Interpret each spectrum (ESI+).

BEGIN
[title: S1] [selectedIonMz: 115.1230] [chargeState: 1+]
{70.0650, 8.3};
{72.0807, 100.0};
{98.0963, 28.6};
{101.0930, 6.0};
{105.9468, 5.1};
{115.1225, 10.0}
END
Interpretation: The ion is C6H15N2+. Retention 14.2 min.
Assigned peaks: 70.0650: C4H8N+ loss of C2H7N; 72.0807: C4H10N+ loss of C2H5N; 98.0963: C6H12N+ loss of NH3; 115.1225: C6H15N2+ precursor

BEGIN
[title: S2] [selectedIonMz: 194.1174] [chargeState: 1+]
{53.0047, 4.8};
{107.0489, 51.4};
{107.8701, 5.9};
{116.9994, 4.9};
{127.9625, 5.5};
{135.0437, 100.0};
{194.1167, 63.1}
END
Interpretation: The ion is C11H16NO2+. Retention 14.2 min.
Assigned peaks: 107.0489: C7H7O+ loss of C4H9NO; 135.0437: C8H7O2+ loss of C3H9N; 194.1167: C11H16NO2+ precursor

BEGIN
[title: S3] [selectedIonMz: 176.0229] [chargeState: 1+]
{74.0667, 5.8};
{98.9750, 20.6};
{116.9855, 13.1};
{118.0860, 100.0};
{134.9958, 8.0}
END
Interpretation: No confident match or formula. Retention 14.2 min.

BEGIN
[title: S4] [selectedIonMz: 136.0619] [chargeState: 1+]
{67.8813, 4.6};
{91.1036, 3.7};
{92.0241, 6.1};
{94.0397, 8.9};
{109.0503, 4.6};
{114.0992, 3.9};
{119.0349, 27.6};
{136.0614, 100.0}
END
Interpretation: The ion is C5H6N5+. Class: Imidazopyrimidines. Retention 14.3 min.
Assigned peaks: 92.0241: C4H2N3+ loss of CH4N2; 94.0397: C4H4N3+ loss of CH2N2; 109.0503: C4H5N4+ loss of HCN; 119.0349: C5H3N4+ loss of NH3; 136.0614: C5H6N5+ precursor

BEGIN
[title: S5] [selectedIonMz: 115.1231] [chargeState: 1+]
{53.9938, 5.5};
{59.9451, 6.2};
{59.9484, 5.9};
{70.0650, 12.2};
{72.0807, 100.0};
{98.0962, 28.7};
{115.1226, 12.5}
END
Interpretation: The ion is C6H15N2+. Retention 14.3 min.
Assigned peaks: 70.0650: C4H8N+ loss of C2H7N; 72.0807: C4H10N+ loss of C2H5N; 98.0962: C6H12N+ loss of NH3; 115.1226: C6H15N2+ precursor

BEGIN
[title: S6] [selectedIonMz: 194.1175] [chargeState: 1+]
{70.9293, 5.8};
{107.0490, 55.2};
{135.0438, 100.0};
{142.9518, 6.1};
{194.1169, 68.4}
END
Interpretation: The ion is C11H16NO2+. Retention 14.3 min.
Assigned peaks: 107.0490: C7H7O+ loss of C4H9NO; 135.0438: C8H7O2+ loss of C3H9N; 194.1169: C11H16NO2+ precursor

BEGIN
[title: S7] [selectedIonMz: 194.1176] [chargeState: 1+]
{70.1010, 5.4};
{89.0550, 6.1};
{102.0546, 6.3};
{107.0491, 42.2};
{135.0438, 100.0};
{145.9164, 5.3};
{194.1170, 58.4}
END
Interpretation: The ion is C11H16NO2+. Retention 14.4 min.
Assigned peaks: 102.0546: C4H8NO2+ loss of C7H8; 107.0491: C7H7O+ loss of C4H9NO; 135.0438: C8H7O2+ loss of C3H9N; 194.1170: C11H16NO2+ precursor

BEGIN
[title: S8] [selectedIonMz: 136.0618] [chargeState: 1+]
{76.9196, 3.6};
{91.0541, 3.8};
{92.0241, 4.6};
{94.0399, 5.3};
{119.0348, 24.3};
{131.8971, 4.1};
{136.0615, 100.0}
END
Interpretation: The ion is C5H6N5+. Class: Imidazopyrimidines. Retention 14.4 min.
Assigned peaks: 92.0241: C4H2N3+ loss of CH4N2; 94.0399: C4H4N3+ loss of CH2N2; 119.0348: C5H3N4+ loss of NH3; 136.0615: C5H6N5+ precursor

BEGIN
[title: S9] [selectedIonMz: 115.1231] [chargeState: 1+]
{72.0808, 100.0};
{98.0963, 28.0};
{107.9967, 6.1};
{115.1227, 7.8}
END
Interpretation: C6H15N2+; most likely C6H14N2 as [M+H]+. No structure assigned. Retention 14.5 min.
Ranked candidates for C6H14N2 [M+H]+: 0.11 2-ethylpiperazine, CCC1CNCCN1; 0.89 not listed
Assigned peaks: 72.0808: C4H10N+ loss of C2H5N; 98.0963: C6H12N+ loss of NH3; 115.1227: C6H15N2+ precursor

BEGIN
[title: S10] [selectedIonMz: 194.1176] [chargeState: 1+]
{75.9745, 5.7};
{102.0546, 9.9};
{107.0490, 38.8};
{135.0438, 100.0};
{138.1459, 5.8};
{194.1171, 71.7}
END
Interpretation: The ion is C11H16NO2+. Retention 14.6 min.
Assigned peaks: 102.0546: C4H8NO2+ loss of C7H8; 107.0490: C7H7O+ loss of C4H9NO; 135.0438: C8H7O2+ loss of C3H9N; 194.1171: C11H16NO2+ precursor

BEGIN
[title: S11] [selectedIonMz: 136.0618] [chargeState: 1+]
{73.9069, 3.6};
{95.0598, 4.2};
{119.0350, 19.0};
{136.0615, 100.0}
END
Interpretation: The ion is C5H6N5+. Retention 14.6 min.
Assigned peaks: 119.0350: C5H3N4+ loss of NH3; 136.0615: C5H6N5+ precursor

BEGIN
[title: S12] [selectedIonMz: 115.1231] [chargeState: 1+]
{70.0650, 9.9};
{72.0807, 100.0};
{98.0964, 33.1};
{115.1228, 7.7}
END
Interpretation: The ion is C6H15N2+. Retention 14.6 min.
Assigned peaks: 70.0650: C4H8N+ loss of C2H7N; 72.0807: C4H10N+ loss of C2H5N; 98.0964: C6H12N+ loss of NH3; 115.1228: C6H15N2+ precursor

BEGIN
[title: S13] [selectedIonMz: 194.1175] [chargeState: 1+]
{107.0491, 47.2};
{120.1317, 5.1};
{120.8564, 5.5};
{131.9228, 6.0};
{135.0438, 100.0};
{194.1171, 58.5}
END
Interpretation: The ion is C11H16NO2+. Retention 14.7 min.
Assigned peaks: 107.0491: C7H7O+ loss of C4H9NO; 135.0438: C8H7O2+ loss of C3H9N; 194.1171: C11H16NO2+ precursor

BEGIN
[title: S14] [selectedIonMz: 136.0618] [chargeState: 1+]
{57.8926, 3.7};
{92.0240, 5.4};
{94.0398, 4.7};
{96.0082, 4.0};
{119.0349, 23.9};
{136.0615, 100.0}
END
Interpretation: The ion is C5H6N5+. Class: Imidazopyrimidines. Retention 14.7 min.
Assigned peaks: 92.0240: C4H2N3+ loss of CH4N2; 94.0398: C4H4N3+ loss of CH2N2; 119.0349: C5H3N4+ loss of NH3; 136.0615: C5H6N5+ precursor

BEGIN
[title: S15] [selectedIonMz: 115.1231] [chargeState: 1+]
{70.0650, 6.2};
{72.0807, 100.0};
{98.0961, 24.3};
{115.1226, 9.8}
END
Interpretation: The ion is C6H15N2+. Retention 14.7 min.
Assigned peaks: 70.0650: C4H8N+ loss of C2H7N; 72.0807: C4H10N+ loss of C2H5N; 98.0961: C6H12N+ loss of NH3; 115.1226: C6H15N2+ precursor

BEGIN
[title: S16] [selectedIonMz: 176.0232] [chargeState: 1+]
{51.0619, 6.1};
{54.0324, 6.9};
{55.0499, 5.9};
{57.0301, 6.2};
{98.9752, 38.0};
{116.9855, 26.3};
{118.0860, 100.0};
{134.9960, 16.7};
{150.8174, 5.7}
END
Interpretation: No annotation. Retention 14.7 min.

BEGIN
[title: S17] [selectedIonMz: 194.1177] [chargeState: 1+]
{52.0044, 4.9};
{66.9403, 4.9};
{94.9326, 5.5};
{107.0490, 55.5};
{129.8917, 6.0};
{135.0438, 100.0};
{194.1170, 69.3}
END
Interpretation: The ion is C11H16NO2+. Retention 14.7 min.
Assigned peaks: 107.0490: C7H7O+ loss of C4H9NO; 135.0438: C8H7O2+ loss of C3H9N; 194.1170: C11H16NO2+ precursor

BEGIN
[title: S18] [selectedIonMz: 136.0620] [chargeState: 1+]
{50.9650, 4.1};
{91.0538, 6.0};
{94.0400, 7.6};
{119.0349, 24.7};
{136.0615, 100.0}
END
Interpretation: The ion is C5H6N5+. Class: Imidazopyrimidines. Retention 14.8 min.
Assigned peaks: 94.0400: C4H4N3+ loss of CH2N2; 119.0349: C5H3N4+ loss of NH3; 136.0615: C5H6N5+ precursor

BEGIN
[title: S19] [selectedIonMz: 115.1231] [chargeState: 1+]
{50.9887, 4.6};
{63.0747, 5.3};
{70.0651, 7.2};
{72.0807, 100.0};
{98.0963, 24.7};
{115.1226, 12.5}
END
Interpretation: The ion is C6H15N2+. Retention 14.8 min.
Assigned peaks: 70.0651: C4H8N+ loss of C2H7N; 72.0807: C4H10N+ loss of C2H5N; 98.0963: C6H12N+ loss of NH3; 115.1226: C6H15N2+ precursor

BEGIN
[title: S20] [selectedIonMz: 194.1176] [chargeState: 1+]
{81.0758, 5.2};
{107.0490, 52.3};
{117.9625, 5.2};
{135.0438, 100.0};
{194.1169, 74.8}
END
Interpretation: The ion is C11H16NO2+. Retention 14.8 min.
Assigned peaks: 107.0490: C7H7O+ loss of C4H9NO; 135.0438: C8H7O2+ loss of C3H9N; 194.1169: C11H16NO2+ precursor

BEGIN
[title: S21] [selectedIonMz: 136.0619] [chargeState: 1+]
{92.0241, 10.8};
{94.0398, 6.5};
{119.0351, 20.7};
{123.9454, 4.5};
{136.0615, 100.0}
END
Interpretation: The ion is C5H6N5+. Retention 14.9 min.
Assigned peaks: 92.0241: C4H2N3+ loss of CH4N2; 94.0398: C4H4N3+ loss of CH2N2; 119.0351: C5H3N4+ loss of NH3; 136.0615: C5H6N5+ precursor

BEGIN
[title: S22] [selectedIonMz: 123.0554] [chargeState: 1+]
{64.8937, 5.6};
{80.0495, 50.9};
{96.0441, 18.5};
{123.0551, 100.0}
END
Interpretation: C6H7N2O+; most likely C6H6N2O as [M+H]+. No structure assigned. Retention 14.9 min.
Ranked candidates for C6H6N2O [M+H]+: 0.49 Nicotinamide, NC(=O)c1cccnc1; 0.23 Isonicotinamide, NC(=O)c1ccncc1; 0.28 not listed
Assigned peaks: 80.0495: C5H6N+ loss of HNCO; 96.0441: C5H6NO+ loss of HCN; 123.0551: C6H7N2O+ precursor

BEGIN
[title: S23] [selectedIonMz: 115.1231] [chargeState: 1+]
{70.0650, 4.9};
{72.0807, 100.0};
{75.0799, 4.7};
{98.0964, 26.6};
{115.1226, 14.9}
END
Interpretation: The ion is C6H15N2+. Retention 14.9 min.
Assigned peaks: 70.0650: C4H8N+ loss of C2H7N; 72.0807: C4H10N+ loss of C2H5N; 98.0964: C6H12N+ loss of NH3; 115.1226: C6H15N2+ precursor

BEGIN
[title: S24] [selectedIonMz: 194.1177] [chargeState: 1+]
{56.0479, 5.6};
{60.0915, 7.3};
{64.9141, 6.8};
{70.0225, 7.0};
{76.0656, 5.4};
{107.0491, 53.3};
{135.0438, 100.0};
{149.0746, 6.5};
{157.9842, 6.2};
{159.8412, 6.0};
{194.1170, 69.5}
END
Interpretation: The ion is C11H16NO2+. Retention 14.9 min.
Assigned peaks: 107.0491: C7H7O+ loss of C4H9NO; 135.0438: C8H7O2+ loss of C3H9N; 194.1170: C11H16NO2+ precursor

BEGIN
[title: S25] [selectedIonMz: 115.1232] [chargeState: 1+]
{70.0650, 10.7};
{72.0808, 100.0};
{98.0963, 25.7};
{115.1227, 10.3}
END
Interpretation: The ion is C6H15N2+. Retention 15.0 min.
Assigned peaks: 70.0650: C4H8N+ loss of C2H7N; 72.0808: C4H10N+ loss of C2H5N; 98.0963: C6H12N+ loss of NH3; 115.1227: C6H15N2+ precursor

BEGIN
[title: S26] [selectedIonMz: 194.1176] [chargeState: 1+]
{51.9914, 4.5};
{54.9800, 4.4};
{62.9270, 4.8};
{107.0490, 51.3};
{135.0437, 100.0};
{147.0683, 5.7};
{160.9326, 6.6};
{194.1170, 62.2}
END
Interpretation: The ion is C11H16NO2+. Retention 15.0 min.
Assigned peaks: 107.0490: C7H7O+ loss of C4H9NO; 135.0437: C8H7O2+ loss of C3H9N; 194.1170: C11H16NO2+ precursor

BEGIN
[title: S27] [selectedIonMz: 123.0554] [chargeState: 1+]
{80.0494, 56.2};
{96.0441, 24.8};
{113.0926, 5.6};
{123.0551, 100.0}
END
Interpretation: C6H7N2O+; most likely C6H6N2O as [M+H]+. No structure assigned. Retention 15.0 min.
Ranked candidates for C6H6N2O [M+H]+: 0.49 Nicotinamide, NC(=O)c1cccnc1; 0.22 Isonicotinamide, NC(=O)c1ccncc1; 0.29 not listed
Assigned peaks: 80.0494: C5H6N+ loss of HNCO; 96.0441: C5H6NO+ loss of HCN; 123.0551: C6H7N2O+ precursor

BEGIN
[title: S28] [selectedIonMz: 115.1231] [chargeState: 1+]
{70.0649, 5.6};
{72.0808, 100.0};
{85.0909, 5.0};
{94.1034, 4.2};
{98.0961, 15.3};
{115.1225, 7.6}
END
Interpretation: The ion is C6H15N2+. Retention 15.1 min.
Assigned peaks: 70.0649: C4H8N+ loss of C2H7N; 72.0808: C4H10N+ loss of C2H5N; 98.0961: C6H12N+ loss of NH3; 115.1225: C6H15N2+ precursor

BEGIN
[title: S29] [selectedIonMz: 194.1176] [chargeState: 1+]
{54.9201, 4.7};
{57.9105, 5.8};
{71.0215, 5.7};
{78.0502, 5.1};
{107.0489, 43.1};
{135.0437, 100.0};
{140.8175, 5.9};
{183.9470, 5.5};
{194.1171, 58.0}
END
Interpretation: The ion is C11H16NO2+. Retention 15.1 min.
Assigned peaks: 107.0489: C7H7O+ loss of C4H9NO; 135.0437: C8H7O2+ loss of C3H9N; 194.1171: C11H16NO2+ precursor

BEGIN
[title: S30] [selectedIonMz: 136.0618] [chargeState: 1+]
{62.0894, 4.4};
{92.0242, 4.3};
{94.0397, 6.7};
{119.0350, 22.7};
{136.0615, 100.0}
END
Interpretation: The ion is C5H6N5+. Class: Imidazopyrimidines. Retention 15.1 min.
Assigned peaks: 92.0242: C4H2N3+ loss of CH4N2; 94.0397: C4H4N3+ loss of CH2N2; 119.0350: C5H3N4+ loss of NH3; 136.0615: C5H6N5+ precursor

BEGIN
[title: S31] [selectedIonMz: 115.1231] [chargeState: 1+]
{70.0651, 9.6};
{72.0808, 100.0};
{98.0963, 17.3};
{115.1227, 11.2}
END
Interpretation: The ion is C6H15N2+. Retention 15.1 min.
Assigned peaks: 70.0651: C4H8N+ loss of C2H7N; 72.0808: C4H10N+ loss of C2H5N; 98.0963: C6H12N+ loss of NH3; 115.1227: C6H15N2+ precursor

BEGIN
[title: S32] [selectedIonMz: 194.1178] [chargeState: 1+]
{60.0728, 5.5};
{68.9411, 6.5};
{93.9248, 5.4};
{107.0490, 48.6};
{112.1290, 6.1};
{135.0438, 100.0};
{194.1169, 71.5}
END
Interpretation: The ion is C11H16NO2+. Retention 15.2 min.
Assigned peaks: 107.0490: C7H7O+ loss of C4H9NO; 135.0438: C8H7O2+ loss of C3H9N; 194.1169: C11H16NO2+ precursor

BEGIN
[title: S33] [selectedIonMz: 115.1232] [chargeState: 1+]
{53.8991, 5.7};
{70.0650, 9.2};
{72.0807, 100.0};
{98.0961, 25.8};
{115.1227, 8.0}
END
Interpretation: The ion is C6H15N2+. Retention 15.2 min.
Assigned peaks: 70.0650: C4H8N+ loss of C2H7N; 72.0807: C4H10N+ loss of C2H5N; 98.0961: C6H12N+ loss of NH3; 115.1227: C6H15N2+ precursor

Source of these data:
MS platform: Thermo Fusion
Method: positive ion mode
Run type: standard
Material: metabolite standards
Project: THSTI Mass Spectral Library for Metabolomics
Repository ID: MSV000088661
